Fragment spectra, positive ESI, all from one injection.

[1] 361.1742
peakList = [(361.1741,999,"precursor"),(204.0637,531,"C9H11NNaO3+"),(291.1960,72),(205.0673,67),(148.0737,59,"C7H11NNaO+"),(309.2065,45),(137.0967,41,"C9H13O+"),(81.0701,33,"C6H9+"),(220.1335,29,"C13H18NO2+"),(273.1854,27),(155.1070,24,"C9H15O2+"),(107.0858,23,"C8H11+"),(147.1175,22,"C11H15+")]
Annotation?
The ion is C17H26N2NaO5+. Another ion of the same compound would help confirm this. Estimated probability 0.94. RT = 3.1 min

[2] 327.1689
peakList = [(327.1678,999,"precursor"),(81.0702,152,"C6H9+"),(202.0847,114,"C10H13NNaO2+"),(99.0805,112,"C6H11O+"),(97.0648,93,"C6H9O+"),(121.1013,89,"C9H13+"),(107.0855,85,"C8H11+"),(95.0855,82,"C7H11+"),(131.0858,78,"C10H11+"),(69.0702,75,"C5H9+"),(264.8724,71),(105.0700,66,"C8H9+"),(119.0858,65,"C9H11+"),(67.0547,61,"C5H7+"),(145.1013,60,"C11H13+"),(291.1956,59),(273.1851,58),(85.0649,56,"C5H9O+"),(93.0700,50,"C7H9+"),(133.1014,50,"C10H13+"),(83.0857,50,"C6H11+"),(79.0545,49,"C6H7+"),(57.0340,46,"C3H5O+"),(84.0809,46,"C5H10N+"),(109.1013,46,"C8H13+"),(81.0336,46,"C5H5O+"),(149.1325,46,"C11H17+"),(135.1172,45,"C10H15+")]
What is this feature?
The ion is C17H24N2NaO3+. Another ion of the same compound would help confirm this. Estimated probability 0.96. RT = 3.2 min

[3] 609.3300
peakList = [(466.2343,999,"C26H32N3O5+"),(467.2395,563),(343.1658,510,"C19H23N2O4+"),(180.1024,397,"C10H14NO2+"),(344.1728,386,"C16H26NO7+"),(86.0967,264,"C5H12N+"),(299.1390,250,"C17H19N2O3+"),(301.1556,206,"C17H21N2O3+"),(468.2498,193,"C26H34N3O5+"),(70.0655,171,"C4H8N+"),(359.1601,170,"C19H23N2O5+"),(360.1642,149,"C14H24N4O7+•"),(345.1797,137,"C16H27NO7+•"),(166.0866,129,"C9H12NO2+"),(306.0764,111,"C18H12NO4+"),(394.2135,109,"C23H28N3O3+"),(303.1705,96,"C17H23N2O3+"),(216.1024,92,"C13H14NO2+"),(120.0811,87,"C8H10N+"),(178.0869,83,"C10H12NO2+"),(271.1087,82,"C15H15N2O3+"),(348.2082,82,"C22H26N3O+"),(438.2038,75,"C24H28N3O5+"),(300.1430,62),(271.1447,62,"C16H19N2O2+"),(255.1132,62,"C15H15N2O2+"),(124.0760,61,"C7H10NO+"),(591.3187,61,"C33H43N4O6+ loss of H2O")]
What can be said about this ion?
C33H45N4O7+; most likely C33H44N4O7 as [M+H]+. No structure assigned. Estimated probability 0.95. RT = 3.2 min

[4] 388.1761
peakList = [(133.0653,999,"C9H9O+"),(208.0975,535,"C11H14NO3+"),(205.0501,400,"C11H9O4+"),(177.0552,378,"C10H9O3+"),(250.1078,353,"C13H16NO4+"),(370.1653,294,"C21H24NO5+ loss of H2O"),(238.1080,236,"C12H16NO4+"),(388.1767,139,"precursor"),(297.1129,137,"C18H17O4+ loss of C3H9NO2"),(134.0687,122),(325.1080,121,"C19H17O5+ loss of C2H9NO"),(193.0507,115,"C10H9O4+"),(371.1685,97),(209.1008,92),(104.0708,84,"C4H10NO2+"),(206.0537,64),(165.0551,51,"C9H9O3+"),(251.1110,50),(239.1113,49),(137.0603,45,"C8H9O2+"),(314.1388,43,"C18H20NO4+ loss of C3H6O2"),(121.0653,43,"C8H9O+"),(95.0494,40,"C6H7O+")]
Annotation?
Ion formula probably C21H26NO6+. Estimated probability 0.79. RT = 3.3 min

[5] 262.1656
peakList = [(227.1282,999,"C12H19O4+ loss of H2O + NH3"),(191.1073,756,"C12H15O2+ loss of H9NO3"),(181.1228,509,"C11H17O2+ loss of CH7NO3"),(209.1178,462,"C12H17O3+ loss of 2 H2O + NH3"),(163.1120,396,"C11H15O+ loss of CH9NO4"),(111.0444,320,"C6H7O2+"),(228.1316,169),(153.1278,140,"C10H17O+"),(109.1015,119,"C8H13+"),(192.1106,105),(173.0966,86,"C12H13O+ loss of H11NO4"),(145.1016,78,"C11H13+"),(67.0547,76,"C5H7+"),(182.1263,73),(210.1212,67),(135.1173,60,"C10H15+"),(147.1173,58,"C11H15+"),(121.1016,54,"C9H13+"),(164.1155,53),(111.0807,50,"C7H11O+")]
Best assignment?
C12H24NO5+; most likely C12H20O5 as [M+NH4]+. No structure assigned. Estimated probability 0.99. RT = 3.3 min.
Ranked candidates for C12H20O5 [M+NH4]+: 4-Oxododecanedioic acid, O=C(O)CCCCCCCC(=O)CCC(=O)O 0.30; 6-Oxododecanedioic acid, O=C(O)CCCCCC(=O)CCCCC(=O)O 0.04; other 0.66

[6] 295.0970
peakList = [(295.0968,999,"precursor"),(149.0601,481,"C9H9O2+"),(267.1021,449,"C17H15O3+ loss of CO"),(147.0807,235,"C10H11O+"),(121.0651,233,"C8H9O+"),(249.0918,189,"C17H13O2+ loss of CH2O2"),(268.1052,169),(81.0701,161,"C6H9+"),(90.9768,156),(107.0493,150,"C7H7O+"),(241.1231,148),(113.0599,146,"C6H9O2+"),(93.0700,134,"C7H9+"),(211.0970,122),(81.0338,119,"C5H5O+"),(133.0652,111,"C9H9O+"),(273.0425,110),(105.0702,98,"C8H9+"),(95.0493,91,"C6H7O+"),(95.0858,88),(79.0547,84,"C6H7+"),(111.0446,84,"C6H7O2+"),(69.0703,83),(155.0343,82,"C7H7O4+"),(278.1416,78),(86.0965,76),(261.1496,73),(255.0323,73)]
What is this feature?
Formula only (level 4): ion C18H15O4+; adduct uncertain. RT = 3.2 min

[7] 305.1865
peakList = [(180.1023,999,"C10H14NO2+"),(166.0866,277,"C9H12NO2+"),(138.0918,216,"C8H12NO+"),(245.1652,156,"C15H21N2O+ loss of C2H4O2"),(181.1057,138),(289.1551,125,"C16H21N2O3+ loss of CH4"),(305.1863,121,"precursor"),(150.0553,84,"C8H8NO2+"),(124.0761,77,"C7H10NO+"),(272.1284,76),(108.0810,68,"C7H10N+"),(95.0857,65,"C7H11+"),(168.1023,53,"C9H14NO2+"),(290.1392,50),(122.0604,45,"C7H8NO+"),(164.0708,41,"C9H10NO2+")]
What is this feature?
The ion is C17H25N2O3+. Estimated probability 0.98. RT = 3.2 min

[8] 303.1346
peakList = [(257.1289,999,"C15H17N2O2+ loss of CH2O2"),(285.1238,999,"C16H17N2O3+ loss of H2O"),(180.1024,974,"C10H14NO2+"),(243.1132,238,"C14H15N2O2+ loss of C2H4O2"),(286.1273,208),(303.1345,188,"precursor"),(258.1324,187),(229.1340,146,"C14H17N2O+ loss of C2H2O3"),(207.1022,142,"C12H15O3+ loss of C4H4N2O"),(124.0762,138,"C7H10NO+"),(249.1125,102,"C14H17O4+ loss of C2H2N2"),(267.1234,87),(181.1059,74),(138.0919,51,"C8H12NO+"),(229.0977,50,"C13H13N2O2+ loss of C3H6O2"),(250.1159,45),(208.1055,45),(244.1169,44),(212.1077,44,"C14H14NO+ loss of C2H5NO3"),(268.1265,43),(215.0819,42,"C12H11N2O2+ loss of C4H8O2")]
What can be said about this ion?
The ion is C16H19N2O4+. Estimated probability 0.99. RT = 3.3 min

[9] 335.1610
peakList = [(285.1238,999,"C16H17N2O3+ loss of CH6O2"),(257.1289,846,"C15H17N2O2+ loss of C2H6O3"),(303.1344,643,"C16H19N2O4+ loss of CH4O"),(286.1273,199),(258.1324,155),(304.1379,153),(243.1132,142,"C14H15N2O2+ loss of C3H8O3"),(210.1131,77,"C11H16NO3+"),(229.1340,73,"C14H17N2O+")]
What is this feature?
C17H23N2O5+; most likely C17H22N2O5 as [M+H]+. No structure assigned. Estimated probability 0.99. RT = 3.3 min

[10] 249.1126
peakList = [(207.1022,999,"C12H15O3+ loss of C2H2O"),(153.0550,645,"C8H9O3+ loss of C6H8O"),(189.0917,320,"C12H13O2+ loss of C2H4O2"),(55.0548,277,"C4H7+"),(165.0550,271,"C9H9O3+ loss of C5H8O"),(208.1056,162),(161.0965,67,"C11H13O+ loss of C3H4O3"),(126.1282,61),(81.0702,59,"C6H9+"),(154.0585,58),(86.0966,57),(249.1125,56,"precursor"),(203.1075,46,"C13H15O2+ loss of CH2O2")]
Annotation?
The ion is C14H17O4+. Estimated probability 1.00. RT = 3.3 min

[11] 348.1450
peakList = [(295.0970,999,"C18H15O4+ loss of 2 H2O + NH3"),(267.1020,289,"C17H15O3+ loss of CH7NO3"),(296.1003,240),(249.0914,108,"C17H13O2+ loss of CH9NO4"),(313.1075,92,"C18H17O5+ loss of H2O + NH3"),(268.1053,66),(221.0964,49,"C16H13O+")]
Identity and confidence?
C18H22NO6+; most likely C18H18O6 as [M+NH4]+. No structure assigned. Estimated probability 0.99. RT = 3.2 min.
Ranked candidates for C18H18O6 [M+NH4]+: O=C(O)CCc1ccc(O)c(-c2cc(CCC(=O)O)ccc2O)c1 0.21; 2,2-bis(3-hydroxyphenyl)hexanedioic acid, O=C(O)CCCC(C(=O)O)(c1cccc(O)c1)c1cccc(O)c1 0.05; other 0.74

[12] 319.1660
peakList = [(166.0866,999,"C9H12NO2+"),(148.0761,922,"C9H10NO+"),(194.0818,516,"C10H12NO3+"),(273.1601,284,"C16H21N2O2+ loss of CH2O2"),(301.1551,144,"C17H21N2O3+ loss of H2O"),(167.0899,105),(149.0794,97),(195.0852,65),(274.1635,62),(124.0761,44,"C7H10NO+"),(176.0710,43,"C10H10NO2+")]
Best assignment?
C17H23N2O4+; most likely C17H22N2O4 as [M+H]+. No structure assigned. Estimated probability 0.96. RT = 3.2 min

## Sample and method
Acquired on: maXis II
Run type: standard
Study: Foodomics - Workshop Dataset
